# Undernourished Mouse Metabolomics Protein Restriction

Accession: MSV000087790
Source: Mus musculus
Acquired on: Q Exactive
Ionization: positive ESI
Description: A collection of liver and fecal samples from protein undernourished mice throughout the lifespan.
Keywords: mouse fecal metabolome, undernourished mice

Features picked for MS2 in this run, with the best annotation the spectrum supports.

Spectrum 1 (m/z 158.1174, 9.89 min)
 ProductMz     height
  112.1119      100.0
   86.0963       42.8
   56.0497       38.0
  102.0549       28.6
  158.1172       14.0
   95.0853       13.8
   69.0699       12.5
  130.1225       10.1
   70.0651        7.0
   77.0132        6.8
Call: C8H16NO2+; most likely C8H15NO2 as [M+H]+. No structure assigned. Confidence 0.86.
Annotated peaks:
  56.0497 C3H6N+
  69.0699 C5H9+
  70.0651 C4H8N+
  86.0963 C5H12N+
  95.0853 C7H11+
  102.0549 C4H8NO2+
  112.1119 C7H14N+
  130.1225 C7H16NO+
  158.1172 C8H16NO2+ precursor
Chance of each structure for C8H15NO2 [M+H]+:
  2-(ethenylamino)-4-methylpentanoic acid, C=CNC(CC(C)C)C(=O)O: 0.13
  2-methyl-4-(2-methylpropyl)-1,3-oxazolidin-5-one, CC(C)CC1NC(C)OC1=O: 0.04
  other: 0.83

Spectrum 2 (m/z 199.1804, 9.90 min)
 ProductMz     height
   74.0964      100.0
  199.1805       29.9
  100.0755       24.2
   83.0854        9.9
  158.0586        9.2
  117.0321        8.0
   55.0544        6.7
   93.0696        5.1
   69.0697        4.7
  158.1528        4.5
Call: C11H23N2O+; most likely C11H22N2O as [M+H]+. No structure assigned. Class: Organic carbonic acids and derivatives. Confidence 0.94.
Annotated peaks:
  55.0544 C4H7+
  69.0697 C5H9+
  74.0964 C4H12N+
  83.0854 C6H11+
  93.0696 C7H9+
  100.0755 C5H10NO+
  158.1528 C9H20NO+
  199.1805 C11H23N2O+ precursor
Chance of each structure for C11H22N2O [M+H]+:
  3-cyclohexyl-1,1-diethylurea, CCN(CC)C(=O)NC1CCCCC1: 0.20
  other: 0.80

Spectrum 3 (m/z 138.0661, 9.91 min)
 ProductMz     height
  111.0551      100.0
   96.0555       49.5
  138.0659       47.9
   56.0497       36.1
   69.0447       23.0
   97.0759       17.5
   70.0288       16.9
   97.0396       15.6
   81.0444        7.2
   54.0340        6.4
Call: Ion formula C6H8N3O+; adduct and structure open. Confidence 1.00.
Annotated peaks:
  54.0340 C3H4N+
  56.0497 C3H6N+
  69.0447 C3H5N2+
  70.0288 C3H4NO+
  81.0444 C4H5N2+
  96.0555 C4H6N3+
  97.0396 C4H5N2O+
  111.0551 C5H7N2O+
  138.0659 C6H8N3O+ precursor

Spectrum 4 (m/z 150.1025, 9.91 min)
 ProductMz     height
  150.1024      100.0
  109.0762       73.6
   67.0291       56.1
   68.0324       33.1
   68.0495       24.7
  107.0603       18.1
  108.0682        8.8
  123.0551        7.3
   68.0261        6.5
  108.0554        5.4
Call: Ion formula C8H12N3+; adduct and structure open. Confidence 0.98.
Annotated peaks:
  67.0291 C3H3N2+
  68.0495 C4H6N+
  107.0603 C6H7N2+
  108.0554 C5H6N3+
  108.0682 C6H8N2+•
  109.0762 C6H9N2+
  150.1024 C8H12N3+ precursor

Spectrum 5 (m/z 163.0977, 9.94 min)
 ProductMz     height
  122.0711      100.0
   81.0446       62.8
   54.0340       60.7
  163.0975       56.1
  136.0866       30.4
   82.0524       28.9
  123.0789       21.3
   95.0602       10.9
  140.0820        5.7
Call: Ion formula C8H11N4+; adduct and structure open. Confidence 1.00.
Annotated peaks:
  54.0340 C3H4N+
  81.0446 C4H5N2+
  95.0602 C5H7N2+
  122.0711 C6H8N3+
  123.0789 C6H9N3+•
  136.0866 C7H10N3+
  163.0975 C8H11N4+ precursor

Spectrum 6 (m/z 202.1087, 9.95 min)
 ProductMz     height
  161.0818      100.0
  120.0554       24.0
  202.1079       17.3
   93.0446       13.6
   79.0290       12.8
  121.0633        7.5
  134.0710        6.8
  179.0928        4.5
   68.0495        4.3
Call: Ion formula C10H12N5+; adduct and structure open. Confidence 1.00.
Annotated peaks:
  68.0495 C4H6N+
  79.0290 C4H3N2+
  93.0446 C5H5N2+
  120.0554 C6H6N3+
  134.0710 C7H8N3+
  161.0818 C8H9N4+
  202.1079 C10H12N5+ precursor

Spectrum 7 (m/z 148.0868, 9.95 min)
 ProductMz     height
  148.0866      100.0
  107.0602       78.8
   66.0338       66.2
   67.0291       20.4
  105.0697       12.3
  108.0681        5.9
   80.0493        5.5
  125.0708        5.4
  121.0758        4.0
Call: Ion formula C8H10N3+; adduct and structure open. Confidence 1.00.
Annotated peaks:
  66.0338 C4H4N+
  67.0291 C3H3N2+
  80.0493 C5H6N+
  107.0602 C6H7N2+
  121.0758 C7H9N2+
  148.0866 C8H10N3+ precursor

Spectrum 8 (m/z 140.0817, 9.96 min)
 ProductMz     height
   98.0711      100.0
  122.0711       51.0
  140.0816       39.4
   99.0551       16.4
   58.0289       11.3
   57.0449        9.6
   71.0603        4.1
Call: C6H10N3O+; most likely C6H9N3O as [M+H]+. No structure assigned. Class: Organonitrogen compounds. Confidence 0.99.
Annotated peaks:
  57.0449 C2H5N2+
  58.0289 C2H4NO+
  71.0603 C3H7N2+
  98.0711 C4H8N3+
  99.0551 C4H7N2O+
  122.0711 C6H8N3+
  140.0816 C6H10N3O+ precursor
Chance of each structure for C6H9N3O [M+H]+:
  N-(1-methylpyrazol-4-yl)acetamide, CC(=O)Nc1cnn(C)c1: 0.07
  N-(2-methyl-1H-imidazol-5-yl)acetamide, CC(=O)Nc1cnc(C)[nH]1: 0.06
  other: 0.87

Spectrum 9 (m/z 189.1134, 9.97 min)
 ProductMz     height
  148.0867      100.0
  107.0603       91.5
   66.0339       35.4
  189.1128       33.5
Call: Ion formula C10H13N4+; adduct and structure open. Confidence 1.00.
Annotated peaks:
  66.0339 C4H4N+
  107.0603 C6H7N2+
  148.0867 C8H10N3+
  189.1128 C10H13N4+ precursor

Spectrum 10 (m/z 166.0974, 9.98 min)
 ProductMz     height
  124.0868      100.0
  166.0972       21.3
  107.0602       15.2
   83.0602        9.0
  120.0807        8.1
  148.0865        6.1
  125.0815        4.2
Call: Ion formula C8H12N3O+; adduct and structure open. Confidence 0.99.
Annotated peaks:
  83.0602 C4H7N2+
  107.0602 C6H7N2+
  124.0868 C6H10N3+
  148.0865 C8H10N3+
  166.0972 C8H12N3O+ precursor

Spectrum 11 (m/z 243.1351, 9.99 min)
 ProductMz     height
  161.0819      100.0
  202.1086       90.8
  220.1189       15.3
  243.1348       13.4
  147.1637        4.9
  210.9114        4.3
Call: Ion formula C12H15N6+; adduct and structure open. Confidence 0.91.
Annotated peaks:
  161.0819 C8H9N4+
  202.1086 C10H12N5+
  243.1348 C12H15N6+ precursor

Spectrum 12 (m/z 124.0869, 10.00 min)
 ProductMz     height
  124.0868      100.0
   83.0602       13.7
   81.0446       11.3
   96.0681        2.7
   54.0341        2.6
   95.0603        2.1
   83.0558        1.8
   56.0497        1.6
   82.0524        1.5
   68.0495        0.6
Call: Ion formula C6H10N3+; adduct and structure open. Confidence 1.00.
Annotated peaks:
  54.0341 C3H4N+
  56.0497 C3H6N+
  68.0495 C4H6N+
  81.0446 C4H5N2+
  83.0602 C4H7N2+
  95.0603 C5H7N2+
  124.0868 C6H10N3+ precursor

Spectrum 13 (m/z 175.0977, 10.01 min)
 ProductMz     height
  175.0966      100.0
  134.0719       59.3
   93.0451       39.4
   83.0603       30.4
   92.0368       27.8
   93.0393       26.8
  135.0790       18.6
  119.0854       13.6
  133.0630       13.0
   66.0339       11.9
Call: Ion formula C9H11N4+; adduct and structure open. Confidence 0.99.
Annotated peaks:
  66.0339 C4H4N+
  83.0603 C4H7N2+
  92.0368 C5H4N2+•
  93.0451 C5H5N2+
  133.0630 C7H7N3+•
  134.0719 C7H8N3+
  135.0790 C7H9N3+•
  175.0966 C9H11N4+ precursor
